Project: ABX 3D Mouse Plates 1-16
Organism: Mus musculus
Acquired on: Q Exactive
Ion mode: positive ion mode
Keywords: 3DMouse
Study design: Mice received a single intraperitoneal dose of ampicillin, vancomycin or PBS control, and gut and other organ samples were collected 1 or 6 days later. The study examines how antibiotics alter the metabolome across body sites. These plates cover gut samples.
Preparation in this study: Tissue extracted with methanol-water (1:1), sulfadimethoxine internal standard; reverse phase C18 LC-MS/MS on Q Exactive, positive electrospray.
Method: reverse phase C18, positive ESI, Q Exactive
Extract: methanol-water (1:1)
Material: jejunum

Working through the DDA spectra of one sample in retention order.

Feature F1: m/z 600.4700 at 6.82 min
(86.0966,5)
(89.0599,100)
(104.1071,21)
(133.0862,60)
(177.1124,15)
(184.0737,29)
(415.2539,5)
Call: Composition C30H66NO10+; not identified further. Class: Organooxygen compounds. Estimated probability 0.99.
Fragment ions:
  415.2539 C18H39O10+
  184.0737 C9H12O4+•
  177.1124 C8H17O4+
  133.0862 C6H13O3+
  89.0599 C4H9O2+

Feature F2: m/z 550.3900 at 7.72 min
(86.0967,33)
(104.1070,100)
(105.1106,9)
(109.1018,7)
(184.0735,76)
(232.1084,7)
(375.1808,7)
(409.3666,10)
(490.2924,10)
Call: Composition C28H57NO7P+; not identified further. Class: Glycerophospholipids. Estimated probability 0.99.
Fragment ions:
  409.3666 C26H49O3+
  184.0735 C5H15NO4P+
  109.1018 C8H13+
  104.1070 C5H14NO+
  86.0967 C5H12N+

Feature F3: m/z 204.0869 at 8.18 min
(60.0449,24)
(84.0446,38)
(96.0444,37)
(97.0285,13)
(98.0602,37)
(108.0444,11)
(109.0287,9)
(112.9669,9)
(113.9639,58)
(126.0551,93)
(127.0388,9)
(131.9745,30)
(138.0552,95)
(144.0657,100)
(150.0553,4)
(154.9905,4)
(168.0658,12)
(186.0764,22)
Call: Composition C8H14NO5+; not identified further. Class: Organooxygen compounds. Estimated probability 1.00.
Fragment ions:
  186.0764 C8H12NO4+
  168.0658 C8H10NO3+
  144.0657 C6H10NO3+
  138.0552 C7H8NO2+
  127.0388 C6H7O3+
  126.0551 C6H8NO2+
  109.0287 C6H5O2+
  108.0444 C6H6NO+
  98.0602 C5H8NO+
  97.0285 C5H5O2+
  96.0444 C5H6NO+
  84.0446 C4H6NO+
  60.0449 C2H6NO+

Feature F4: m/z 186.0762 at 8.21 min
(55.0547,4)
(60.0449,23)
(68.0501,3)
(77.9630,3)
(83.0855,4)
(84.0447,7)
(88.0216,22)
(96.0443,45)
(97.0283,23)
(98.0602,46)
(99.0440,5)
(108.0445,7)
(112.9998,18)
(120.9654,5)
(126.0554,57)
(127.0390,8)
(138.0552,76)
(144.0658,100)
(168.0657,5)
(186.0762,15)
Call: Composition C8H12NO4+; not identified further. Class: Organooxygen compounds. Estimated probability 1.00. May be an in-source fragment of F3.
Fragment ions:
  186.0762 C8H12NO4+ precursor
  168.0657 C8H10NO3+
  144.0658 C6H10NO3+
  138.0552 C7H8NO2+
  127.0390 C6H7O3+
  126.0554 C6H8NO2+
  108.0445 C6H6NO+
  99.0440 C5H7O2+
  98.0602 C5H8NO+
  97.0283 C5H5O2+
  96.0443 C5H6NO+
  84.0447 C4H6NO+
  83.0855 C6H11+
  60.0449 C2H6NO+

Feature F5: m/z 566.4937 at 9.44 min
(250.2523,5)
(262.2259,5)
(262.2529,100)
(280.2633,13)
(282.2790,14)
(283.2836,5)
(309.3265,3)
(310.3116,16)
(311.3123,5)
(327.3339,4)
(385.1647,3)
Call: C38H64NO2+ fits the precursor and fragments; [M+H]+ of C38H63NO2. Structure not assigned.
Fragment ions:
  310.3116 C20H40NO+
  282.2790 C18H36NO+
  280.2633 C18H34NO+
  262.2529 C18H32N+
  250.2523 C17H32N+

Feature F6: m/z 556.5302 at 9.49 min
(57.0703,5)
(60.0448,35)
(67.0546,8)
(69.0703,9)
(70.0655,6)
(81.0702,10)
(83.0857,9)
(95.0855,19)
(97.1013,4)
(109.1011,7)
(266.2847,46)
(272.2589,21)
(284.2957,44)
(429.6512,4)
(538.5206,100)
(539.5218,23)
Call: C34H70NO4+; most likely C34H69NO4 as [M+H]+. No structure assigned. Class: Sphingolipids. Estimated probability 0.97.
Fragment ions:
  538.5206 C34H68NO3+
  284.2957 C18H38NO+
  272.2589 C16H34NO2+
  266.2847 C18H36N+
  109.1011 C8H13+
  97.1013 C7H13+
  95.0855 C7H11+
  83.0857 C6H11+
  81.0702 C6H9+
  70.0655 C4H8N+
  69.0703 C5H9+
  67.0546 C5H7+
  60.0448 C2H6NO+
  57.0703 C4H9+

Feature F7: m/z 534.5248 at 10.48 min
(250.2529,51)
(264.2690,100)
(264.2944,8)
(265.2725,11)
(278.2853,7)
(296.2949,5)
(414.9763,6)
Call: ceramide; Cer 35:1;O2; C35H69NO3; [M+H-H2O]+.
Fragment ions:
  296.2949 C19H38NO+
  278.2853 C19H36N+
  264.2690 C18H34N+
  250.2529 C17H32N+
